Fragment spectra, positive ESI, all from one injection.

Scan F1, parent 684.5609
strong (>30%): 119.0841 [C9H11+] 133.0845 226.9510
medium (5-30%): 158.9635 177.1120 543.4420 551.3329 667.5331 [C36H75O10+ (loss of NH3)] 671.4073 684.5642
-> Likely formula C36H74O10 ([M+NH4]+, ion C36H78NO10+). Likely class: Organooxygen compounds. RT = 880 s.
Possible structures for C36H74O10 [M+NH4]+ (probability): CCCCCCCCCCCCCCCCCCOCCOCCOCCOCCOCCOCCOCCOCCOCCO: 0.26; CCCCCCCCCCCCCCCCOCC(C)OCC(C)OCCOCCOCCOCCOCCOCCOCCO: 0.11; not listed: 0.63

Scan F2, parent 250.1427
strong (>30%): 103.0528 [C8H7+] 105.0681 [C8H9+] 133.0634 [C9H9O+] 147.0793 [C10H11O+] 148.0746 [C9H10NO+] 149.0580 [C9H9O2+] 159.0437 176.0708 [C10H10NO2+ (loss of C4H10O)] 190.0855 [C11H12NO2+ (loss of C3H8O)] 232.1331 [C14H18NO2+ (loss of H2O)]
-> The ion is C14H20NO3+. RT = 297 s

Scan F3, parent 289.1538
strong (>30%): 132.0798 [C9H10N+] 144.0796 [C10H10N+] 159.0913 [C10H11N2+] 160.0757 [C10H10NO+]
medium (5-30%): 130.0641 [C9H8N+] 132.0440 [C8H6NO+] 142.0639 [C10H8N+] 161.0792 177.1022 [C10H13N2O+] 187.0872
-> Likely formula C16H20N2O3 ([M+H]+, ion C16H21N2O3+). Likely class: Indoles and derivatives. RT = 405 s.
Possible structures for C16H20N2O3 [M+H]+ (probability): N-[2-(5-hydroxy-1H-indol-3-yl)ethyl]-5-oxohexanamide, CC(=O)CCCC(=O)NCCc1c[nH]c2ccc(O)cc12: 0.10; CCC(C)C(=O)C(=O)NCCc1c[nH]c2ccc(O)cc12 (in silico): 0.04; not listed: 0.86

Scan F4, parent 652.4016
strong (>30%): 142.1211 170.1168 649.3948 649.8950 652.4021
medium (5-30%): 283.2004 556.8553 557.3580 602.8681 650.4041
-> No confident match or formula. RT = 643 s

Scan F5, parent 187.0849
strong (>30%): 115.0530 [C9H7+ (loss of C2H4N2O)] 143.0722 144.0799 [C10H10N+ (loss of HNCO)]
medium (5-30%): 117.0553 117.0681 [C9H9+ (loss of C2H2N2O)] 130.0638 [C9H8N+ (loss of C2H3NO)] 142.0633 [C10H8N+ (loss of CH3NO)] 145.0822 155.0579 [C10H7N2+ (loss of CH4O)] 187.0877
-> Likely formula C11H10N2O ([M+H]+, ion C11H11N2O+). RT = 446 s.
Possible structures for C11H10N2O [M+H]+ (probability): 3-(2-isocyanatoethyl)-1H-indole, O=C=NCCc1c[nH]c2ccccc12: 0.11; not listed: 0.89

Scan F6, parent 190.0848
strong (>30%): 105.0678 [C8H9+ (loss of C3H3NO2)] 118.0639 [C8H8N+ (loss of C3H4O2)] 119.0715 134.0957 [C9H12N+ (loss of C2O2)]
medium (5-30%): 103.0538 [C8H7+ (loss of C3H5NO2)] 120.0733 128.9354 133.0877 147.0714 162.0875
-> Likely formula C11H11NO2 ([M+H]+, ion C11H12NO2+). RT = 417 s.
Possible structures for C11H11NO2 [M+H]+ (probability): 2-(3,4-dihydro-1H-isoquinolin-2-yl)-2-oxoacetaldehyde, O=CC(=O)N1CCc2ccccc2C1: 0.21; not listed: 0.79

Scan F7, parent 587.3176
strong (>30%): 155.0802 [C7H11N2O2+] 183.1486 [C10H19N2O+] 211.1441 286.1756
medium (5-30%): 120.0794 [C8H10N+] 127.0854 [C6H11N2O+] 245.1278 287.1787 492.2695 [C25H38N3O7+ (loss of C4H5N3)] 587.3178 [precursor]
-> Likely formula C29H42N6O7 ([M+H]+, ion C29H43N6O7+). RT = 313 s.
Possible structures for C29H42N6O7 [M+H]+ (probability): CC(C)CC(NC(=O)C1CCCN1C(=O)C(Cc1ccccc1)NC(=O)C1CCCN1C(=O)CN)C(=O)NCC(=O)O (in silico): 0.13; CCC(C)C(NC(=O)C1CCCN1C(=O)C(Cc1ccccc1)NC(=O)C1CCCN1C(=O)CN)C(=O)NCC(=O)O (in silico): 0.06; not listed: 0.81

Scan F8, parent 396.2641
strong (>30%): 134.0951 [C9H12N+] 162.0912 [C10H12NO+] 283.1802 [C18H23N2O+]
medium (5-30%): 135.0983 190.0860 [C11H12NO2+] 284.1835
weak (<5%): 105.0681 [C8H9+] 119.0714 163.0944 191.0896
-> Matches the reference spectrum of xenortide C. Formula C24H33N3O2, ion [M+H]+, structure CNC(C(=O)N(C)C(Cc1ccccc1)C(=O)NCCc1ccccc1)C(C)C. (Organic acids and derivatives > Carboxylic acids and derivatives). RT = 394 s

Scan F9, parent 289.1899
strong (>30%): 105.0690 [C8H9+] 130.0635 [C9H8N+] 134.0947 [C9H12N+] 144.0802 [C10H10N+] 159.0912 [C10H11N2+] 160.0759 [C10H10NO+]
medium (5-30%): 129.1010 [C6H13N2O+] 132.0800 [C9H10N+] 135.0966 162.0919
-> Likely formula C17H24N2O2 ([M+H]+, ion C17H25N2O2+). RT = 421 s.
Possible structures for C17H24N2O2 [M+H]+ (probability): CC(C)CC1C(=O)N(C)C(Cc2ccccc2)C(=O)N1C: 0.10; CCC(C)C1C(=O)N(C)C(Cc2ccccc2)C(=O)N1C (in silico): 0.04; not listed: 0.86

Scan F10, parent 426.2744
strong (>30%): 100.1106 [C6H14N+] 134.0952 [C9H12N+] 162.0916 [C10H12NO+] 190.0862 [C11H12NO2+] 227.1545 [C15H19N2+] 298.1765 [C19H24NO2+] 299.1762 [C23H23+]
medium (5-30%): 158.0840 171.0908 [C11H11N2+] 316.1661
-> Likely formula C25H35N3O3 ([M+H]+, ion C25H36N3O3+). Likely class: Carboxylic acids and derivatives. RT = 383 s.
Possible structures for C25H35N3O3 [M+H]+ (probability): CNC(CC(C)C)C(=O)N(C)C(Cc1ccccc1)C(=O)NCCc1ccc(O)cc1: 0.08; CNC(CC(C)C)C(=O)N(C)C(Cc1ccccc1)C(=O)NCCc1ccccc1O (in silico): 0.05; not listed: 0.87

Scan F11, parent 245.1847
strong (>30%): 110.0695 128.1058 [C7H14NO+] 132.1007 [C6H14NO2+]
medium (5-30%): 97.0630 [C6H9O+] 120.0792 [C8H10N+] 130.0643 [C9H8N+] 133.1023 156.1013 [C8H14NO2+ (loss of C4H11NO)] 178.1349 228.1587 [C12H22NO3+ (loss of NH3)]
-> Likely formula C12H24N2O3 ([M+H]+, ion C12H25N2O3+). RT = 234 s

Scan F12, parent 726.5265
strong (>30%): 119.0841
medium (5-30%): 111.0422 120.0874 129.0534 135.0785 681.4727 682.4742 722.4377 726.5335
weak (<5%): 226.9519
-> Unknown. RT = 837 s

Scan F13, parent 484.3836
strong (>30%): 133.0849 [C6H13O3+] 177.1125 467.3567 [C24H51O8+ (loss of NH3)]
medium (5-30%): 141.1635 [C10H21+] 185.1907 220.9724 229.2159 [C14H29O2+] 283.1780 327.2028 468.3621
-> The ion is C24H54NO8+. Likely class: Organooxygen compounds. RT = 616 s

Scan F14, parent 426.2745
strong (>30%): 100.1101 [C6H14N+] 134.0951 [C9H12N+] 162.0912 [C10H12NO+] 299.1750
medium (5-30%): 128.0693 135.0982 190.0859 [C11H12NO2+] 300.1778 405.2010
weak (<5%): 101.1141
-> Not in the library, but it fragments like xenortide A (CNC(CC(C)C)C(=O)N(C)C(Cc1ccccc1)C(=O)NCCc1ccccc1) offset by +15.9949 = +O. So [M+H]+ of C25H35N3O3. Most simply an extra oxygen (hydroxylated or oxidized form), position undetermined. RT = 353 s

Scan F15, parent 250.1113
strong (>30%): 134.0446 [C5H4N5+] 182.0494 [C6H8N5S+ (loss of C5H8)]
medium (5-30%): 165.0214 [C6H5N4S+ (loss of C5H11N)] 183.0520 194.0492 [C7H8N5S+ (loss of C4H8)]
weak (<5%): 107.0340 [C4H3N4+] 120.0790 149.9983 167.0266 184.0451
-> Likely formula C11H15N5S ([M+H]+, ion C11H16N5S+). RT = 399 s.
Possible structures for C11H15N5S [M+H]+ (probability): N-(3-methylbut-2-enyl)-2-methylsulfanyl-7H-purin-6-amine, CSc1nc(NCC=C(C)C)c2[nH]cnc2n1: 0.34; not listed: 0.66

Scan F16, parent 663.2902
strong (>30%): 159.0915 [C10H11N2+ tryptophan immonium] 259.1075 276.1339 388.1649
medium (5-30%): 130.0638 [C9H8N+ indolylmethyl (quinolinium)] 160.0946 202.0860 [C12H12NO2+] 345.1707 373.1649 462.2127
-> Xenematide A, C37H38N6O6, [M+H]+, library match (level 2). SMILES CC1OC(=O)CCNC(=O)C(Cc2c[nH]c3ccccc23)NC(=O)C(Cc2c[nH]c3ccccc23)NC(=O)C1NC(=O)Cc1ccccc1. Belongs to Organic acids and derivatives > Peptidomimetics. RT = 477 s

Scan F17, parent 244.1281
strong (>30%): 120.0794 [C8H10N+] 154.0725
medium (5-30%): 98.0579 [C5H8NO+] 103.0525 [C8H7+] 121.0822 148.0743 [C9H10NO+ (loss of CH8N2O3)] 153.0649 [C7H9N2O2+ (loss of C3H9NO2)] 155.0757 172.1116 217.1339
-> The ion is C10H18N3O4+. May be an in-source fragment. RT = 265 s

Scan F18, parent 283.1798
strong (>30%): 134.0949 [C9H12N+]
medium (5-30%): 95.0835 [C7H11+] 105.0681 [C8H9+] 119.0718 129.1010 [C6H13N2O+] 135.0984
weak (<5%): 115.0852 [C5H11N2O+] 139.0846 197.1034 [C13H13N2+ (loss of C5H10O)] 205.1348
-> Likely formula C18H22N2O ([M+H]+, ion C18H23N2O+). RT = 391 s

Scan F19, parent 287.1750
strong (>30%): 144.0794 [C10H10N+]
medium (5-30%): 99.0794 [C6H11O+] 101.0940 [C6H13O+] 112.0740 [C6H10NO+] 117.0678 [C9H9+] 132.0791 [C9H10N+] 143.0713 145.0830 159.0912 [C10H11N2+] 187.0856 [C11H11N2O+]
-> Likely formula C17H22N2O2 ([M+H]+, ion C17H23N2O2+). RT = 443 s.
Possible structures for C17H22N2O2 [M+H]+ (probability): COC(C)(C(=O)NCCc1c[nH]c2ccccc12)C1CC1 (in silico): 0.12; not listed: 0.88

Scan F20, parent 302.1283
strong (>30%): 196.0862 [C12H10N3+] 302.1282 [precursor]
medium (5-30%): 130.0642 [C9H8N+] 142.0643 [C10H8N+] 144.0795 [C10H10N+] 156.0677 157.0753 [C10H9N2+] 169.0762 [C11H9N2+] 197.0892 224.0810 [C13H10N3O+ (loss of C6H6)]
-> The ion is C19H16N3O+. RT = 449 s

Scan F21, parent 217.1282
strong (>30%): 103.0525 112.0844 [C5H10N3+] 122.0590 [C7H8NO+ (loss of CH9N3O2)] 131.0476 140.0696 [C7H10NO2+ (loss of CH7N3O)] 158.0811 [C7H12NO3+ (loss of CH5N3)] 159.0439 182.0928 200.1031 [C8H14N3O3+ (loss of NH3)]
medium (5-30%): 172.1076 [C7H14N3O2+ (loss of CH3NO)]
-> Tentative composition C8H17N4O3+. RT = 296 s

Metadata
Organism: Xenorhabdus
Instrument: impact
Preparation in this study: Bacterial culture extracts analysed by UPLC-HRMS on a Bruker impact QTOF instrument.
Study: Xenorhabdus Photorhabdus GoetheUni
